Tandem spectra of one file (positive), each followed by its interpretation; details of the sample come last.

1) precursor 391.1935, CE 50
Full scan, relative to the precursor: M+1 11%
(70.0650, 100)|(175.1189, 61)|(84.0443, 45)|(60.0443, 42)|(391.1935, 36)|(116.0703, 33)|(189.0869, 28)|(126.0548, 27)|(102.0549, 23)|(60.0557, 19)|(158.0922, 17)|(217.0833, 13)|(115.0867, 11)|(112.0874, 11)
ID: Ion C14H27N6O7+, likely [M+H]+ of C14H26N6O7; structure open. (p = 0.99). RT 14.5 min.
Peaks: 391.1935 precursor | 189.0869 C7H13N2O4+ | 175.1189 C6H15N4O2+ | 158.0922 C6H12N3O2+ | 126.0548 C6H8NO2+ | 116.0703 C5H10NO2+ | 115.0867 C5H11N2O+ | 112.0874 C5H10N3+ | 102.0549 C4H8NO2+ | 84.0443 C4H6NO+ | 70.0650 C4H8N+ | 60.0443 C2H6NO+
Chance of each structure for C14H26N6O7 [M+H]+: Ser-Glu-Arg, NC(N)=NCCCC(NC(=O)C(CCC(=O)O)NC(=O)C(N)CO)C(=O)O 0.48 | Glu-Ser-Arg, NC(N)=NCCCC(NC(=O)C(CO)NC(=O)C(N)CCC(=O)O)C(=O)O 0.04 | something else 0.48

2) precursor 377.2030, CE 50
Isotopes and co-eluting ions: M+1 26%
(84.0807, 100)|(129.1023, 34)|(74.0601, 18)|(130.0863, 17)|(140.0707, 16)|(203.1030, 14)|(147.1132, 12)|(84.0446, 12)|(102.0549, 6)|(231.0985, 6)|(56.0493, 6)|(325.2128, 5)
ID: Ion C15H29N4O7+, likely [M+H]+ of C15H28N4O7; structure open. Likely class: Polypeptides. (p = 0.99). RT 14.3 min.
Peaks: 203.1030 C8H15N2O4+ | 147.1132 C6H15N2O2+ | 140.0707 C7H10NO2+ | 130.0863 C6H12NO2+ | 129.1023 C6H13N2O+ | 102.0549 C4H8NO2+ | 84.0807 C5H10N+ | 84.0446 C4H6NO+ | 74.0601 C3H8NO+ | 56.0493 C3H6N+

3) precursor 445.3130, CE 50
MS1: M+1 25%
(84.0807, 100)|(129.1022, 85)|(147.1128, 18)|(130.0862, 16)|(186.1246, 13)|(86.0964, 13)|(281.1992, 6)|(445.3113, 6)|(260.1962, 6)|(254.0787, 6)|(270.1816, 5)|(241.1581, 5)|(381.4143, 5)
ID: Ion C20H41N6O5+, likely [M+H]+ of C20H40N6O5; structure open. Likely class: Polypeptides. (p = 0.99). RT 15.0 min.
Peaks: 445.3113 precursor | 270.1816 C13H24N3O3+ | 260.1962 C12H26N3O3+ | 147.1128 C6H15N2O2+ | 130.0862 C6H12NO2+ | 129.1022 C6H13N2O+ | 86.0964 C5H12N+ | 84.0807 C5H10N+
Chance of each structure for C20H40N6O5 [M+H]+: CC(C)CC(NC(=O)CNC(=O)C(N)CCCCN)C(=O)NC(CCCCN)C(=O)O (in silico) 0.06 | CC(C)CC(NC(=O)C(CCCCN)NC(=O)CN)C(=O)NC(CCCCN)C(=O)O (in silico) 0.05 | something else 0.89

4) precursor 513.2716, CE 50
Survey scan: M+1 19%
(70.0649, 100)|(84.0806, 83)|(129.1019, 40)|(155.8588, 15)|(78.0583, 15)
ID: Best formula C33H34F2N2O as [M+H]+; not identified further. RT 14.9 min.
Peaks: 129.1019 C6H13N2O+ | 84.0806 C5H10N+ | 70.0649 C4H8N+

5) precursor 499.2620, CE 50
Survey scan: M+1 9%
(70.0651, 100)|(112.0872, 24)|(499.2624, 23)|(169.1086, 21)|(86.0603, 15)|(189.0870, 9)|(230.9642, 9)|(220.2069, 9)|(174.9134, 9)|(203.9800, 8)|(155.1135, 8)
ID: Ion formula C20H35N8O7+; adduct and structure open. (p = 0.99). RT 14.3 min.
Peaks: 499.2624 precursor | 189.0870 C7H13N2O4+ | 169.1086 C7H13N4O+ | 112.0872 C5H10N3+ | 86.0603 C4H8NO+ | 70.0651 C4H8N+

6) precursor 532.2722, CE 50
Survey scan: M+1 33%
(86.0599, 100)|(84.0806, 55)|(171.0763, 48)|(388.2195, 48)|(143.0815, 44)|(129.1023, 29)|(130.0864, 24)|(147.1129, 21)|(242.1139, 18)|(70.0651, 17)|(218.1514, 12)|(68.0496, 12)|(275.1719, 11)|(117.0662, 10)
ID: Ion C21H38N7O9+, likely [M+H]+ of C21H37N7O9; structure open. Likely class: Carboxylic acids and derivatives. (p = 0.96). RT 14.2 min.
Peaks: 388.2195 C16H30N5O6+ | 275.1719 C11H23N4O4+ | 171.0763 C7H11N2O3+ | 147.1129 C6H15N2O2+ | 143.0815 C6H11N2O2+ | 130.0864 C6H12NO2+ | 129.1023 C6H13N2O+ | 117.0662 C4H9N2O2+ | 86.0599 C4H8NO+ | 84.0806 C5H10N+ | 70.0651 C4H8N+ | 68.0496 C4H6N+

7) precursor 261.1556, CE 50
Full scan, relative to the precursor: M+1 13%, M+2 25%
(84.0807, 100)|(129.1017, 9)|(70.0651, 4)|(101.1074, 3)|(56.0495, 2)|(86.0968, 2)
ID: Ion C10H21N4O4+, likely [M+H]+ of C10H20N4O4; structure open. (p = 0.99). RT 15.0 min.
Peaks: 129.1017 C6H13N2O+ | 84.0807 C5H10N+

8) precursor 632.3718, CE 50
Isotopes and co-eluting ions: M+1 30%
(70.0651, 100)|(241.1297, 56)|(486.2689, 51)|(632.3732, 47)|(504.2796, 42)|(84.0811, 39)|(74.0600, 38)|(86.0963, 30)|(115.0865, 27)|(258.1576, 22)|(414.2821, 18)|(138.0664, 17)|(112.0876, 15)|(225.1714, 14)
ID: Ion C26H50N9O9+, likely [M+H]+ of C26H49N9O9; structure open. Likely class: Carboxylic acids and derivatives. (p = 0.97). RT 14.8 min.
Peaks: 632.3732 precursor | 414.2821 C18H36N7O4+ | 241.1297 C10H17N4O3+ | 225.1714 C11H21N4O+ | 138.0664 C6H8N3O+ | 115.0865 C5H11N2O+ | 112.0876 C5H10N3+ | 86.0963 C5H12N+ | 84.0811 C5H10N+ | 74.0600 C3H8NO+ | 70.0651 C4H8N+

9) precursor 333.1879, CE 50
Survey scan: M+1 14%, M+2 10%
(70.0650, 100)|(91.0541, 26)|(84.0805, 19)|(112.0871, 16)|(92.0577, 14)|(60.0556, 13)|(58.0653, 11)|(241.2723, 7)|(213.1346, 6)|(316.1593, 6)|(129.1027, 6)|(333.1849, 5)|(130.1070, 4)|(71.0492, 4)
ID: Ion C12H25N6O5+, likely [M+H]+ of C12H24N6O5; structure open. (p = 0.98). RT 14.2 min.
Peaks: 333.1849 precursor | 213.1346 C9H17N4O2+ | 129.1027 C6H13N2O+ | 112.0871 C5H10N3+ | 91.0541 C7H7+ | 84.0805 C5H10N+ | 71.0492 C4H7O+ | 70.0650 C4H8N+ | 58.0653 C3H8N+
Chance of each structure for C12H24N6O5 [M+H]+: Arg-Thr-Gly, CC(O)C(NC(=O)C(N)CCCN=C(N)N)C(=O)NCC(=O)O 0.33 | something else 0.67

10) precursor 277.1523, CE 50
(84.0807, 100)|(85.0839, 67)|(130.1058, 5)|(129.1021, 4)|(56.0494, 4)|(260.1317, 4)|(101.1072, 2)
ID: Ion formula C13H22N2NaO3+; adduct and structure open. Another ion of the same compound would help confirm this. (p = 0.94). RT 14.5 min.
Peaks: 129.1021 C6H13N2O+ | 84.0807 C5H10N+ | 56.0494 C3H6N+

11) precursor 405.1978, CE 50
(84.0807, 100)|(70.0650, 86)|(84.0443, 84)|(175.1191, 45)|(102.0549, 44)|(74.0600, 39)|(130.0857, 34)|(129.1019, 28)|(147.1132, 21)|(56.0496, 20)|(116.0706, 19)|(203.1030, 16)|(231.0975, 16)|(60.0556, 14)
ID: Ion C16H29N4O8+, likely [M+H]+ of C16H28N4O8; structure open. (p = 0.96). RT 14.1 min.
Peaks: 231.0975 C9H15N2O5+ | 203.1030 C8H15N2O4+ | 175.1191 C6H15N4O2+ | 147.1132 C6H15N2O2+ | 130.0857 C6H12NO2+ | 129.1019 C6H13N2O+ | 116.0706 C5H10NO2+ | 102.0549 C4H8NO2+ | 84.0807 C5H10N+ | 84.0443 C4H6NO+ | 74.0600 C3H8NO+ | 70.0650 C4H8N+ | 56.0496 C3H6N+

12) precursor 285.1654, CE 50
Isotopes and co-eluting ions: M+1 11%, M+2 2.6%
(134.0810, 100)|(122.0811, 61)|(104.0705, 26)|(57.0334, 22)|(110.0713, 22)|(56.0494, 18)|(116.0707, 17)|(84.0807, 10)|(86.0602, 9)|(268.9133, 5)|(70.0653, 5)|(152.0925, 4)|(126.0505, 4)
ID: Ion C10H25N2O7+, likely [M+H]+ of C10H24N2O7; structure open. (p = 0.81). RT 14.4 min.
Peaks: 152.0925 C5H14NO4+ | 134.0810 C5H12NO3+ | 122.0811 C4H12NO3+ | 116.0707 C5H10NO2+ | 104.0705 C4H10NO2+ | 86.0602 C4H8NO+ | 84.0807 C5H10N+ | 70.0653 C4H8N+ | 57.0334 C3H5O+ | 56.0494 C3H6N+
Chance of each structure for C10H24N2O7 [M+H]+: OCC(CO)(CO)NCOCNC(CO)(CO)CO (in silico) 0.13 | something else 0.87

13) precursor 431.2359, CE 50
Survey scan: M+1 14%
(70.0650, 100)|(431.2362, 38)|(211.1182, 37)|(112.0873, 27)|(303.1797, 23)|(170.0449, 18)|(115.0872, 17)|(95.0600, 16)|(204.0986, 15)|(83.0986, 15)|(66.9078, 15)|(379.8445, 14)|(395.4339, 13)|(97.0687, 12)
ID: Ion C16H31N8O6+, likely [M+H]+ of C16H30N8O6; structure open. Likely class: Polypeptides. (p = 0.94). RT 14.9 min.
Peaks: 431.2362 precursor | 170.0449 C7H8NO4+ | 115.0872 C5H11N2O+ | 112.0873 C5H10N3+ | 95.0600 C5H7N2+ | 70.0650 C4H8N+

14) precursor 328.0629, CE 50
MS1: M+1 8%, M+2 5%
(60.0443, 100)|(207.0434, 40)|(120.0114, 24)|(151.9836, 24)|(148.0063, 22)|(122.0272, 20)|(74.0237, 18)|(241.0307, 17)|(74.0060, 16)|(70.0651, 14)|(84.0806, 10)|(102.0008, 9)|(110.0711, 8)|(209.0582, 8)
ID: Ion C9H18N3O6S2+, likely [M+H]+ of C9H17N3O6S2; structure open. (p = 1.00). RT 14.4 min.
Peaks: 241.0307 C6H13N2O4S2+ | 209.0582 C6H13N2O4S+ | 207.0434 C6H11N2O4S+ | 151.9836 C3H6NO2S2+ | 148.0063 C4H6NO3S+ | 122.0272 C3H8NO2S+ | 120.0114 C3H6NO2S+ | 110.0711 C5H8N3+ | 102.0008 C3H4NOS+ | 84.0806 C5H10N+ | 74.0237 C2H4NO2+ | 74.0060 C2H4NS+ | 70.0651 C4H8N+ | 60.0443 C2H6NO+
Chance of each structure for C9H17N3O6S2 [M+H]+: NC(CSSCC(NC(=O)C(N)CO)C(=O)O)C(=O)O (in silico) 0.16 | NC(CSSC(C(=O)C(N)CO)C(N)C(=O)O)C(=O)O 0.04 | NC(CSSCC(N)C(=O)NC(CO)C(=O)O)C(=O)O (in silico) 0.03 | something else 0.77

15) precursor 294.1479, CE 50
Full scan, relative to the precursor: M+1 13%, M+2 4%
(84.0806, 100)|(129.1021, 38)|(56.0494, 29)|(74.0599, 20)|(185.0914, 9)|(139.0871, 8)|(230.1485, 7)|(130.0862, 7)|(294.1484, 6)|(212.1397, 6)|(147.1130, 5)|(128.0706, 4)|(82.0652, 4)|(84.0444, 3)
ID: Ion C11H24N3O4S+, likely [M+H]+ of C11H23N3O4S; structure open. Likely class: Carboxylic acids and derivatives. (p = 0.99). RT 14.1 min.
Peaks: 294.1484 precursor | 212.1397 C10H18N3O2+ | 185.0914 C8H13N2O3+ | 147.1130 C6H15N2O2+ | 139.0871 C7H11N2O+ | 130.0862 C6H12NO2+ | 129.1021 C6H13N2O+ | 128.0706 C6H10NO2+ | 84.0806 C5H10N+ | 74.0599 C3H8NO+ | 56.0494 C3H6N+
Chance of each structure for C11H23N3O4S [M+H]+: 2-(2,6-diaminohexanoylamino)-4-methylsulfinylbutanoic acid, CS(=O)CCC(NC(=O)C(N)CCCCN)C(=O)O 0.25 | CS(=O)CCC(N)C(=O)NC(CCCCN)C(=O)O (in silico) 0.06 | something else 0.69

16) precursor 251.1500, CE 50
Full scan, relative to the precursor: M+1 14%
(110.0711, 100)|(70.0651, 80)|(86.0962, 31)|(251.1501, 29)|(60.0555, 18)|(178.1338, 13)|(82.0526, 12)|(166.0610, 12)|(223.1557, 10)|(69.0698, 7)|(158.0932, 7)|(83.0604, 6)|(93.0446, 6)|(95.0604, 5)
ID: Ion formula C12H19N4O2+; adduct and structure open. (p = 0.99). RT 14.6 min.
Peaks: 251.1501 precursor | 223.1557 C11H19N4O+ | 178.1338 C10H16N3+ | 166.0610 C7H8N3O2+ | 158.0932 C6H12N3O2+ | 110.0711 C5H8N3+ | 95.0604 C5H7N2+ | 93.0446 C5H5N2+ | 86.0962 C5H12N+ | 83.0604 C4H7N2+ | 70.0651 C4H8N+ | 69.0698 C5H9+

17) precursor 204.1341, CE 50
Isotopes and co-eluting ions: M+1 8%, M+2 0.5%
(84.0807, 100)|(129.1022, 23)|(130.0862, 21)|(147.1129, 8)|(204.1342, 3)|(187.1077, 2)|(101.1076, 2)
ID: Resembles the [M+H]+ spectrum of Lysyl-serine (NCCCCC(N)C(=O)NC(CO)C(=O)O, m/z 234.1448); the precursor differs by -CH2O. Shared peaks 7, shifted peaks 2. Formula C8H17N3O3, [M+H]+. RT 14.3 min.
Peaks: 204.1342 precursor | 187.1077 C8H15N2O3+ | 147.1129 C6H15N2O2+ | 130.0862 C6H12NO2+ | 129.1022 C6H13N2O+ | 101.1076 C5H13N2+ | 84.0807 C5H10N+

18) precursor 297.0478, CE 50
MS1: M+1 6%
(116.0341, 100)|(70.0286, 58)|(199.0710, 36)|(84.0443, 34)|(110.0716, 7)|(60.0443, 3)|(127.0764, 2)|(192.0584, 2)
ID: Best ion formula, uncertain: C8H14N2O8P+. (p = 0.59). RT 14.4 min.
Peaks: 199.0710 C8H11N2O4+ | 116.0341 C4H6NO3+ | 84.0443 C4H6NO+ | 70.0286 C3H4NO+
Chance of each structure for C8H13N2O8P [M+H]+: O=C1CCC(C(=O)NC(COP(=O)(O)O)C(=O)O)N1 (in silico) 0.16 | something else 0.84

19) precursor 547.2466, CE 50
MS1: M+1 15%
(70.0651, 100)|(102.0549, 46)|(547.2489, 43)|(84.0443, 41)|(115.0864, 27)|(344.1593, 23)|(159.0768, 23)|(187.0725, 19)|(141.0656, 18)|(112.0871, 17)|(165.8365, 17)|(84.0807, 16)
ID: Ion C20H35N8O10+, likely [M+H]+ of C20H34N8O10; structure open. (p = 0.93). RT 14.6 min.
Peaks: 547.2489 precursor | 187.0725 C8H7N6+ | 159.0768 C6H11N2O3+ | 141.0656 C6H9N2O2+ | 115.0864 C5H11N2O+ | 112.0871 C5H10N3+ | 102.0549 C4H8NO2+ | 84.0807 C5H10N+ | 84.0443 C4H6NO+ | 70.0651 C4H8N+

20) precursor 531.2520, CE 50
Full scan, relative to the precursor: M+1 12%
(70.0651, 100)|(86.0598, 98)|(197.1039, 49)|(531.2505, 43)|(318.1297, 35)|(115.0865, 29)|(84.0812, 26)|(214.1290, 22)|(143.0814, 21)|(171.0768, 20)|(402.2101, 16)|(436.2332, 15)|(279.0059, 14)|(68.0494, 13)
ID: Ion C20H35N8O9+, likely [M+H]+ of C20H34N8O9; structure open. (p = 0.96). RT 14.3 min.
Peaks: 531.2505 precursor | 402.2101 C15H28N7O6+ | 318.1297 C12H20N3O7+ | 214.1290 C8H16N5O2+ | 197.1039 C8H13N4O2+ | 171.0768 C7H11N2O3+ | 143.0814 C6H11N2O2+ | 115.0865 C5H11N2O+ | 86.0598 C4H8NO+ | 84.0812 C5H10N+ | 70.0651 C4H8N+ | 68.0494 C4H6N+

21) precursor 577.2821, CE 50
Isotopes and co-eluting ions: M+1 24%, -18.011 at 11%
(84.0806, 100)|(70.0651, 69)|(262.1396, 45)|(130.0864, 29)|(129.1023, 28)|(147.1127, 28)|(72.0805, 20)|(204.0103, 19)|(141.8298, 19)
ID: Ion formula C23H41N6O11+; adduct and structure open. (p = 1.00). RT 14.1 min.
Peaks: 262.1396 C10H20N3O5+ | 147.1127 C6H15N2O2+ | 130.0864 C6H12NO2+ | 129.1023 C6H13N2O+ | 84.0806 C5H10N+ | 72.0805 C4H10N+ | 70.0651 C4H8N+

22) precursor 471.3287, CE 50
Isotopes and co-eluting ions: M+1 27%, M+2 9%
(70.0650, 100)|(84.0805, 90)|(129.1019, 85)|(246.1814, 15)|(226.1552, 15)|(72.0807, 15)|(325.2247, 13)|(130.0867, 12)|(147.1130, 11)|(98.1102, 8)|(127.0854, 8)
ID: Ion C22H43N6O5+, likely [M+H]+ of C22H42N6O5; structure open. (p = 1.00). RT 14.7 min.
Peaks: 325.2247 C18H31NO4+• | 246.1814 C11H24N3O3+ | 226.1552 C11H20N3O2+ | 147.1130 C6H15N2O2+ | 130.0867 C6H12NO2+ | 129.1019 C6H13N2O+ | 84.0805 C5H10N+ | 72.0807 C4H10N+ | 70.0650 C4H8N+
Chance of each structure for C22H42N6O5 [M+H]+: CC(C)C(NC(=O)C(CCCCN)NC(=O)C1CCCN1)C(=O)NC(CCCCN)C(=O)O (in silico) 0.20 | something else 0.80

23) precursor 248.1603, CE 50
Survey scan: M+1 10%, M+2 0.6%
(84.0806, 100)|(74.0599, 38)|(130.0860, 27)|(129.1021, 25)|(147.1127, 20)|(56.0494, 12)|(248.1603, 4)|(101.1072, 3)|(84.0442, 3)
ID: Ion C10H22N3O4+, likely [M+H]+ of C10H21N3O4; structure open. (p = 0.98). RT 14.1 min.
Peaks: 248.1603 precursor | 147.1127 C6H15N2O2+ | 130.0860 C6H12NO2+ | 129.1021 C6H13N2O+ | 84.0806 C5H10N+ | 74.0599 C3H8NO+ | 56.0494 C3H6N+
Chance of each structure for C10H21N3O4 [M+H]+: Lysyl threonine, CC(O)C(NC(=O)C(N)CCCCN)C(=O)O 0.29 | Thr-Lys, CC(O)C(N)C(=O)NC(CCCCN)C(=O)O 0.05 | something else 0.66

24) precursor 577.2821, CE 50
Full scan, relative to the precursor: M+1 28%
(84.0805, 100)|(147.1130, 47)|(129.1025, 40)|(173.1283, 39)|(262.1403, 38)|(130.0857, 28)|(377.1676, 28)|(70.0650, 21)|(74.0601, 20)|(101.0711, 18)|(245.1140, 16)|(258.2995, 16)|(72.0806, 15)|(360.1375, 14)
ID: Ion C23H41N6O11+, likely [M+H]+ of C23H40N6O11; structure open. (p = 0.98). RT 14.5 min.
Peaks: 377.1676 C16H27NO9+• | 262.1403 C10H20N3O5+ | 173.1283 C8H17N2O2+ | 147.1130 C6H15N2O2+ | 130.0857 C6H12NO2+ | 129.1025 C6H13N2O+ | 101.0711 C4H9N2O+ | 84.0805 C5H10N+ | 74.0601 C3H8NO+ | 72.0806 C4H10N+ | 70.0650 C4H8N+
Chance of each structure for C23H40N6O11 [M+H]+: CC(C)C(NC(=O)C(N)C(C)O)C(=O)NC(CC(=O)O)C(=O)NC(CC(=O)O)C(=O)NC(CCCCN)C(=O)O (in silico) 0.16 | something else 0.84

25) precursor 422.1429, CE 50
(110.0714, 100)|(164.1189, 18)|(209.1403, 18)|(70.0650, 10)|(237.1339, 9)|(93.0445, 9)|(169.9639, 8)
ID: Ion C14H25N5O8P+, likely [M+H]+ of C14H24N5O8P; structure open. (p = 0.95). RT 14.6 min.
Peaks: 110.0714 C5H8N3+ | 93.0445 C5H5N2+ | 70.0650 C4H8N+
Chance of each structure for C14H24N5O8P [M+H]+: CC(C)C(NC(=O)C(N)Cc1cnc[nH]1)C(=O)NC(COP(=O)(O)O)C(=O)O (in silico) 0.20 | something else 0.80

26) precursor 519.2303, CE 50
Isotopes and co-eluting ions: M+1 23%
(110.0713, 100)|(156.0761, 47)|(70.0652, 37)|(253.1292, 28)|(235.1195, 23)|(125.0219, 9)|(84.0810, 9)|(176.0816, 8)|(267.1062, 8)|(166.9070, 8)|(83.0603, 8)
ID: Ion formula C22H31N8O7+; adduct and structure open. Likely class: Carboxylic acids and derivatives. (p = 1.00). RT 14.4 min.
Peaks: 253.1292 C11H17N4O3+ | 235.1195 C11H15N4O2+ | 176.0816 C9H10N3O+ | 156.0761 C6H10N3O2+ | 110.0713 C5H8N3+ | 84.0810 C5H10N+ | 83.0603 C4H7N2+ | 70.0652 C4H8N+

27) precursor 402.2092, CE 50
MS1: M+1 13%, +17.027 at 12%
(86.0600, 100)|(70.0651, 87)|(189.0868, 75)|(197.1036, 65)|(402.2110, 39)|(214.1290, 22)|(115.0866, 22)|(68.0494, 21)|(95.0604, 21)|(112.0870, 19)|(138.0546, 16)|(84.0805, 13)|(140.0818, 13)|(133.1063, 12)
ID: Ion C15H28N7O6+, likely [M+H]+ of C15H27N7O6; structure open. (p = 0.98). RT 14.7 min.
Peaks: 402.2110 precursor | 214.1290 C8H16N5O2+ | 197.1036 C8H13N4O2+ | 189.0868 C7H13N2O4+ | 140.0818 C6H10N3O+ | 138.0546 C7H8NO2+ | 115.0866 C5H11N2O+ | 112.0870 C5H10N3+ | 95.0604 C5H7N2+ | 86.0600 C4H8NO+ | 84.0805 C5H10N+ | 70.0651 C4H8N+ | 68.0494 C4H6N+
Chance of each structure for C15H27N7O6 [M+H]+: N=C(N)NCCCC(NC(=O)CN)C(=O)N1CC(O)CC1C(=O)NCC(=O)O (in silico) 0.17 | something else 0.83

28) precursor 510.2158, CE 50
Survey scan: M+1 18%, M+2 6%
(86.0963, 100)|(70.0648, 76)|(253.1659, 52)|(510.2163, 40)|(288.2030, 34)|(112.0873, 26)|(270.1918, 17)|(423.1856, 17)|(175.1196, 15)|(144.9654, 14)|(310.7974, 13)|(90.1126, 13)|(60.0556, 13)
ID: Ion C18H36N7O6S2+, likely [M+H]+ of C18H35N7O6S2; structure open. (p = 0.90). RT 14.8 min.
Peaks: 510.2163 precursor | 288.2030 C12H26N5O3+ | 270.1918 C12H24N5O2+ | 253.1659 C12H21N4O2+ | 175.1196 C6H15N4O2+ | 144.9654 C4H3NOS2+• | 112.0873 C5H10N3+ | 86.0963 C5H12N+ | 70.0648 C4H8N+
Chance of each structure for C18H35N7O6S2 [M+H]+: CC(C)CC(N)C(=O)NC(CCCNC(=N)N)C(=O)NC(CSSCC(N)C(=O)O)C(=O)O (in silico) 0.14 | CCC(C)C(N)C(=O)NC(CCCNC(=N)N)C(=O)NC(CSSCC(N)C(=O)O)C(=O)O (in silico) 0.07 | something else 0.79

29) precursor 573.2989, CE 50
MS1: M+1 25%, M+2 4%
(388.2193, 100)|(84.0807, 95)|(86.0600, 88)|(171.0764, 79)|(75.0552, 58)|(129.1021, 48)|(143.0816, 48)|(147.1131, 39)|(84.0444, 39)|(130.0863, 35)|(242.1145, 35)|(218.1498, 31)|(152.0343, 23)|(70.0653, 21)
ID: Ion C23H41N8O9+, likely [M+H]+ of C23H40N8O9; structure open. (p = 0.98). RT 14.3 min.
Peaks: 388.2193 C16H30N5O6+ | 242.1145 C11H12N7+ | 218.1498 C9H20N3O3+ | 171.0764 C7H11N2O3+ | 152.0343 C7H6NO3+ | 147.1131 C6H15N2O2+ | 143.0816 C6H11N2O2+ | 130.0863 C6H12NO2+ | 129.1021 C6H13N2O+ | 86.0600 C4H8NO+ | 84.0807 C5H10N+ | 84.0444 C4H6NO+ | 75.0552 C2H7N2O+ | 70.0653 C4H8N+
Chance of each structure for C23H40N8O9 [M+H]+: CC(NC(=O)CNC(=O)C1CC(O)CN1C(=O)C(CCC(N)=O)NC(=O)CN)C(=O)NC(CCCCN)C(=O)O (in silico) 0.19 | something else 0.81

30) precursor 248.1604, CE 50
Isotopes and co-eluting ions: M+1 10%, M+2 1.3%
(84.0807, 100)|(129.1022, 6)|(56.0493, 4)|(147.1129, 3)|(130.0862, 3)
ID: Level 3: related to the [M+H]+ ion of Lysyl-serine, NCCCCC(N)C(=O)NC(CO)C(=O)O, with +CH2 (+14.0157 Da). (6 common, 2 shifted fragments) Likely C10H21N3O4, observed as [M+H]+. Most simply one more CH2 (methylated form or homolog), position undetermined. RT 14.8 min.
Peaks: 147.1129 C6H15N2O2+ | 130.0862 C6H12NO2+ | 129.1022 C6H13N2O+ | 84.0807 C5H10N+ | 56.0493 C3H6N+

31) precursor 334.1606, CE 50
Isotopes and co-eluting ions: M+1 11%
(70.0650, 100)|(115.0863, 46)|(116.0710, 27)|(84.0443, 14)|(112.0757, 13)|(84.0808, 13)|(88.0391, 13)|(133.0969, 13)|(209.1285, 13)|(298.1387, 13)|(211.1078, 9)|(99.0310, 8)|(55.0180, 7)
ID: Ion C13H24N3O7+, likely [M+H]+ of C13H23N3O7; structure open. (p = 0.98). RT 14.1 min.
Peaks: 298.1387 C13H20N3O5+ | 211.1078 C10H15N2O3+ | 209.1285 C11H17N2O2+ | 133.0969 C5H13N2O2+ | 116.0710 C5H10NO2+ | 115.0863 C5H11N2O+ | 112.0757 C6H10NO+ | 88.0391 C3H6NO2+ | 84.0808 C5H10N+ | 84.0443 C4H6NO+ | 70.0650 C4H8N+ | 55.0180 C3H3O+

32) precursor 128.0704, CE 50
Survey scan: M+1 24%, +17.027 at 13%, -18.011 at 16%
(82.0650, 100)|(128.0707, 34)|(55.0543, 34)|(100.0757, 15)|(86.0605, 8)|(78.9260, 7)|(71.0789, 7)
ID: Not annotated. RT 14.1 min.

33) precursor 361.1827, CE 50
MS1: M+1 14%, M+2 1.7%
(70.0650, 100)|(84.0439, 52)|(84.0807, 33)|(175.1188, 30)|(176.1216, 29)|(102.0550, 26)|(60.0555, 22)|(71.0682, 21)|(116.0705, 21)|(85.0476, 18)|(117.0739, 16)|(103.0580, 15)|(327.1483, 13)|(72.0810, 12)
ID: Ion C13H25N6O6+, likely [M+H]+ of C13H24N6O6; structure open. (p = 0.96). RT 14.2 min.
Peaks: 175.1188 C6H15N4O2+ | 116.0705 C5H10NO2+ | 102.0550 C4H8NO2+ | 84.0807 C5H10N+ | 84.0439 C4H6NO+ | 72.0810 C4H10N+ | 70.0650 C4H8N+
Chance of each structure for C13H24N6O6 [M+H]+: GER, NCC(=O)NC(CCC(=O)O)C(=O)NC(CCCN=C(N)N)C(=O)O 0.19 | glutamylglycylarginine, NC(N)=NCCCC(NC(=O)CNC(=O)C(N)CCC(=O)O)C(=O)O 0.06 | something else 0.75

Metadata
Species: Escherichia coli
Mass spectrometer: Thermo Orbitrap Exploris 240
Time: 2 h
Strain: clinical isolate
Material: culture supernatant
Dose: 4x MIC
Dataset: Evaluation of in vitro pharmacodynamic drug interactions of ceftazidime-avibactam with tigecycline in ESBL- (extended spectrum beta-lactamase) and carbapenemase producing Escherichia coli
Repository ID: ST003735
